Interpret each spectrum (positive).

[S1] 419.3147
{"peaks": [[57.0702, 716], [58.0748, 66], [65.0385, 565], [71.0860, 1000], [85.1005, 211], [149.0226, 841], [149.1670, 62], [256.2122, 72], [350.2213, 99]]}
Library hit: Diisononyl phthalate; C26H42O4; [M+H]+; CC(C)CCCCCCOC(=O)c1ccccc1C(=O)OCCCCCCC(C)C. Stereochemistry is not determined. RT = 715 s.
Peak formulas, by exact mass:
- m/z 57.0702 C4H9+
- m/z 65.0385 C5H5+
- m/z 71.0860 C5H11+
- m/z 85.1005 C6H13+
- m/z 149.0226 C8H5O3+

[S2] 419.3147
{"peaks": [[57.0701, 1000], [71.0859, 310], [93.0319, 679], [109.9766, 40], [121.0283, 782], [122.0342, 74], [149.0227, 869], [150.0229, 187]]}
C26H42O4, seen as [M+H]+. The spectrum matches Diisononyl phthalate, CC(C)CCCCCCOC(=O)c1ccccc1C(=O)OCCCCCCC(C)C (MSI level 2). A positional isomer or stereoisomer could give the same spectrum. Belongs to Benzenoids / Benzene and substituted derivatives. RT = 716 s.
Peak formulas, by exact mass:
- m/z 57.0701 C4H9+
- m/z 71.0859 C5H11+
- m/z 121.0283 C7H5O2+
- m/z 149.0227 C8H5O3+

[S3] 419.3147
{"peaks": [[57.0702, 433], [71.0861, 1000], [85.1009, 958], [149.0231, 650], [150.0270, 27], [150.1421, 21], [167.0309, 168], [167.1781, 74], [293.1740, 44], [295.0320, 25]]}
C26H42O4, seen as [M+H]+. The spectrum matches Diisononyl phthalate, CC(C)CCCCCCOC(=O)c1ccccc1C(=O)OCCCCCCC(C)C (MSI level 2). A positional isomer or stereoisomer could give the same spectrum. RT = 718 s.
Peak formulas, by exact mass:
- m/z 57.0702 C4H9+
- m/z 71.0861 C5H11+
- m/z 85.1009 C6H13+
- m/z 149.0231 C8H5O3+
- m/z 293.1740 C17H25O4+ (loss of C9H18)

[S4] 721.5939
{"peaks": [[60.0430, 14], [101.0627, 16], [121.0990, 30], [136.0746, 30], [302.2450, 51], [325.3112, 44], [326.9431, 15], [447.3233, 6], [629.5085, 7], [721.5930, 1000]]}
No confident match or formula. RT = 720 s

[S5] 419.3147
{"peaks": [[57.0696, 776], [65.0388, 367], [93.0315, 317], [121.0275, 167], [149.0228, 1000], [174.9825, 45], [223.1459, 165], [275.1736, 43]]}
Putatively Diisononyl phthalate (C26H42O4, [M+H]+): CC(C)CCCCCCOC(=O)c1ccccc1C(=O)OCCCCCCC(C)C Regioisomers cannot be ruled out by MS2. RT = 725 s.
Peak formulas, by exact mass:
- m/z 57.0696 C4H9+
- m/z 65.0388 C5H5+
- m/z 121.0275 C7H5O2+
- m/z 149.0228 C8H5O3+

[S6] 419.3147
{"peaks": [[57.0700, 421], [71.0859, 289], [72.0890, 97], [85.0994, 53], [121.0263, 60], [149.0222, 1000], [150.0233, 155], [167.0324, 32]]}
[M+H]+ of Diisononyl phthalate (C26H42O4); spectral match. CC(C)CCCCCCOC(=O)c1ccccc1C(=O)OCCCCCCC(C)C The isomer Maxacalcitol (C=C1C(=CC=C2CCCC3(C)C2CCC3C(C)OCCC(C)(C)O)CC(O)CC1O) fits about as well. RT = 735 s.
Peak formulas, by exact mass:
- m/z 57.0700 C4H9+
- m/z 71.0859 C5H11+

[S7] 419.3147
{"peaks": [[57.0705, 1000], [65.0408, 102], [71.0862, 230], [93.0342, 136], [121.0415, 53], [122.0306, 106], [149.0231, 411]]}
Diisononyl phthalate, C26H42O4, [M+H]+, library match (level 2). SMILES CC(C)CCCCCCOC(=O)c1ccccc1C(=O)OCCCCCCC(C)C Stereochemistry is not determined. RT = 736 s.
Peak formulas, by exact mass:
- m/z 57.0705 C4H9+
- m/z 71.0862 C5H11+
- m/z 93.0342 C6H5O+
- m/z 149.0231 C8H5O3+

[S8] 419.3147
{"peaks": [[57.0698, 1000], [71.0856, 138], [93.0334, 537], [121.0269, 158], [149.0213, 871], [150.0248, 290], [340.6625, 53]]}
[M+H]+, C26H42O4, CC(C)CCCCCCOC(=O)c1ccccc1C(=O)OCCCCCCC(C)C, Diisononyl phthalate [level 2] Isomers are not excluded. (Benzene and substituted derivatives). RT = 738 s.
Peak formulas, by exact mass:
- m/z 57.0698 C4H9+
- m/z 71.0856 C5H11+
- m/z 93.0334 C6H5O+

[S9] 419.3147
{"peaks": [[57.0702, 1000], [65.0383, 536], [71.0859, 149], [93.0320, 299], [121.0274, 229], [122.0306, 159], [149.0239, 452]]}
Putatively Diisononyl phthalate (C26H42O4, [M+H]+): CC(C)CCCCCCOC(=O)c1ccccc1C(=O)OCCCCCCC(C)C Regioisomers cannot be ruled out by MS2. Belongs to Benzenoids / Benzene and substituted derivatives. RT = 740 s.
Peak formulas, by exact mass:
- m/z 57.0702 C4H9+
- m/z 65.0383 C5H5+
- m/z 71.0859 C5H11+
- m/z 121.0274 C7H5O2+
- m/z 149.0239 C8H5O3+

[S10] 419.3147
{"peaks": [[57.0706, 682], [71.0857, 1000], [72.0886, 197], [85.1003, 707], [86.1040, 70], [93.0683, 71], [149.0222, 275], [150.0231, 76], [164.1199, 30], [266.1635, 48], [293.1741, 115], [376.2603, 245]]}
[M+H]+, C26H42O4, CC(C)CCCCCCOC(=O)c1ccccc1C(=O)OCCCCCCC(C)C, Diisononyl phthalate [level 2] A positional isomer or stereoisomer could give the same spectrum. Class: Benzene and substituted derivatives. RT = 741 s.
Peak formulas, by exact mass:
- m/z 57.0706 C4H9+
- m/z 71.0857 C5H11+
- m/z 85.1003 C6H13+
- m/z 293.1741 C17H25O4+ (loss of C9H18)

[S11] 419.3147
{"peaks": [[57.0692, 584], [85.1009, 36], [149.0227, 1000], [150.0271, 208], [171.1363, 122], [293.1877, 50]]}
C26H43O4+; most likely C26H42O4 as [M+H]+. No structure assigned. Class: Benzene and substituted derivatives. Confidence 0.90. RT = 742 s.
Chance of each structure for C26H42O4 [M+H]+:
- Diisononyl phthalate, CC(C)CCCCCCOC(=O)c1ccccc1C(=O)OCCCCCCC(C)C, p=16%
- bis(2,3-dimethylheptan-2-yl) benzene-1,2-dicarboxylate, CCCCC(C)C(C)(C)OC(=O)c1ccccc1C(=O)OC(C)(C)C(C)CCCC, p=6%
- 2-(16-methylheptadecoxycarbonyl)benzoic acid, CC(C)CCCCCCCCCCCCCCCOC(=O)c1ccccc1C(=O)O, p=3%
- something else, p=75%
Peak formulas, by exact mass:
- m/z 57.0692 C4H9+
- m/z 149.0227 C8H5O3+

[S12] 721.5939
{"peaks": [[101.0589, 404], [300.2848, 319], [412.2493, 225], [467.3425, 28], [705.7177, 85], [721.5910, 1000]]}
No annotation. RT = 743 s

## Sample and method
Acquired on: 6545 Q-TOF LC/MS
Method: Agilent 6545 Q-TOF LC/MS
Run type: blank
Dataset: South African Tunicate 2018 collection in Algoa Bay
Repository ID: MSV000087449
